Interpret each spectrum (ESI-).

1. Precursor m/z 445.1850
165.0889 (135), 208.0710 (118) <C11H12O4-•>, 209.0791 (816) <C11H13O4->, 221.0796 (1000) <C12H13O4->, 223.0948 (289) <C12H15O4->, 235.0949 (336) <C13H15O4->, 445.1836 (506) <C24H29O8- (precursor)>
What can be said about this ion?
Ion formula C24H29O8-; adduct and structure open. Collision energy 30.

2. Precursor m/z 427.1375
96.8630 (314), 180.0393 (373), 195.0636 (1000) <C10H11O4->, 207.0647 (409) <C11H11O4->, 219.0635 (878) <C12H11O4->, 427.1367 (611) <C23H23O8- (precursor)>
Identity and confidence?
Ion formula C23H23O8-; adduct and structure open. Collision energy 30.

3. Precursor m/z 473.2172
96.8601 (64), 111.0420 (66), 153.0526 (72), 193.1209 (274) <C12H17O2->, 205.0497 (64) <C11H9O4->, 235.0950 (354) <C13H15O4->, 237.1107 (1000) <C13H17O4->, 473.2144 (101) <C26H33O8- (precursor)>
What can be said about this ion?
Likely formula C26H34O8 ([M-H]-, ion C26H33O8-). Collision energy 30.
Ranked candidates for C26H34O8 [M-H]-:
  Agrimophol, CCCC(=O)c1c(O)c(CC2(C)C(=O)C(C(=O)C(C)CC)=C(O)C(C)=C2O)c(O)c(C)c1OC 22%
  COc1c(C)c(O)c(CC2(C)C(O)=C(C)C(=O)C(C(=O)C(C)C)=C2O)c(O)c1C(=O)CC(C)C 3%
  not listed 75%

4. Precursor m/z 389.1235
180.0393 (66), 181.0472 (576), 193.0480 (1000) <C10H9O4->, 195.0633 (346) <C10H11O4->, 207.0641 (289) <C11H11O4->, 389.1216 (316) <C20H21O8- (precursor)>
What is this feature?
Likely formula C20H22O8 ([M-H]-, ion C20H21O8-). Collision energy 30.

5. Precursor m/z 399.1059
191.0326 (889) <C10H7O4->, 195.0649 (1000) <C10H11O4->, 207.0631 (637) <C11H11O4->, 399.1040 (758) <C21H19O8- (precursor)>
Best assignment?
Ion formula C21H19O8-; adduct and structure open. Collision energy 30.

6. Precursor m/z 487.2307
125.0573 (675), 151.0362 (235), 207.1001 (358) <C12H15O3->, 223.0946 (243) <C12H15O4->, 237.1105 (1000) <C13H17O4->, 249.1107 (472) <C14H17O4->, 251.0895 (824) <C13H15O5->
What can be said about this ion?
Ion formula C27H35O8-; adduct and structure open. Collision energy 30.

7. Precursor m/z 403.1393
151.0741 (75) <C9H11O2->, 153.0527 (40), 164.0451 (41), 192.0404 (43), 195.0635 (1000) <C10H11O4->, 207.0633 (359) <C11H11O4->, 403.1369 (175) <C21H23O8- (precursor)>
Which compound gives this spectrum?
Likely formula C21H24O8 ([M-H]-, ion C21H23O8-). Collision energy 30.
Ranked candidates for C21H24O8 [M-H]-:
  COc1c(C)c(O)c(C(C)=O)c(O)c1CC1=C(O)C(C)(C)C(O)=C(C(C)=O)C1=O 11%
  Mallotophenone, COc1c(C)c(O)c(C(C)=O)c(O)c1Cc1c(O)c(C(C)=O)c(O)c(C)c1OC 9%
  COc1c(C)c(O)c(CC2=C(O)C(C)(C)C(=O)C(C(C)=O)=C2O)c(O)c1C(C)=O 8%
  CCC(=O)c1c(O)cc(OC)c(CC2=C(O)C(C)(C)C(O)=C(C(C)=O)C2=O)c1O 6%
  Albaspidin AA, CC(=O)C1=C(O)C(CC2=C(O)C(C)(C)C(=O)C(C(C)=O)=C2O)=C(O)C(C)(C)C1=O 5%
  not listed 61%

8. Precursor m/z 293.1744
136.0867 (216), 192.1128 (282) <C12H16O2-•>, 193.1572 (1000) <C13H21O->, 249.1842 (245) <C16H25O2->, 293.1739 (278) <C17H25O4- (precursor)>
What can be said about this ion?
Likely formula C17H26O4 ([M-H]-, ion C17H25O4-). Collision energy 30.

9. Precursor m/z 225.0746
96.8592 (51), 164.0446 (168), 192.0399 (174) <C10H8O4-•>, 207.0634 (1000) <C11H11O4->, 225.0741 (62) <C11H13O5- (precursor)>
Best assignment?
Likely formula C11H14O5 ([M-H]-, ion C11H13O5-). Class: Organooxygen compounds. Collision energy 30.
Ranked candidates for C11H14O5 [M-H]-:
  Madisone, COc1cc(O)c(CCO)c(O)c1C(C)=O 13%
  not listed 87%

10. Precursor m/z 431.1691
96.8589 (176), 153.0528 (198), 180.0394 (190), 195.0638 (559) <C10H11O4->, 207.0629 (438) <C11H11O4->, 223.0948 (680) <C12H15O4->, 235.0950 (452) <C13H15O4->, 431.1687 (1000) <C23H27O8- (precursor)>
What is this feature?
Ion formula C23H27O8-; adduct and structure open. Collision energy 30.

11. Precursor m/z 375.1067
167.0320 (830), 179.0319 (1000) <C9H7O4->, 195.0632 (302) <C10H11O4->, 375.1082 (436) <C19H19O8- (precursor)>
Best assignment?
Likely formula C19H20O8 ([M-H]-, ion C19H19O8-). Collision energy 30.
Ranked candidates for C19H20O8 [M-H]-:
  Dihydroatranorin, COC(=O)c1c(C)cc(OC(=O)c2c(C)cc(O)c(CO)c2O)c(C)c1O 21%
  not listed 79%

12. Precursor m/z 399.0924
191.0324 (1000) <C10H7O4->, 353.0854 (125) <C16H17O9->
What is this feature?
Ion formula C17H19O11-; adduct and structure open. Collision energy 30.

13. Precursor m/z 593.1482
223.0591 (87) <C11H11O5->, 353.0857 (629) <C16H17O9->, 354.0893 (94), 593.1492 (1000) <C27H29O15- (precursor)>
What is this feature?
Ion formula C27H29O15-; adduct and structure open.

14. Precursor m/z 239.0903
127.0373 (75), 183.0629 (143), 193.0834 (90), 197.0791 (73) <C10H13O4->, 221.0794 (576) <C12H13O4->, 239.0898 (1000) <C12H15O5- (precursor)>
What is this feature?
Ion formula C12H15O5-; adduct and structure open. Collision energy 30.
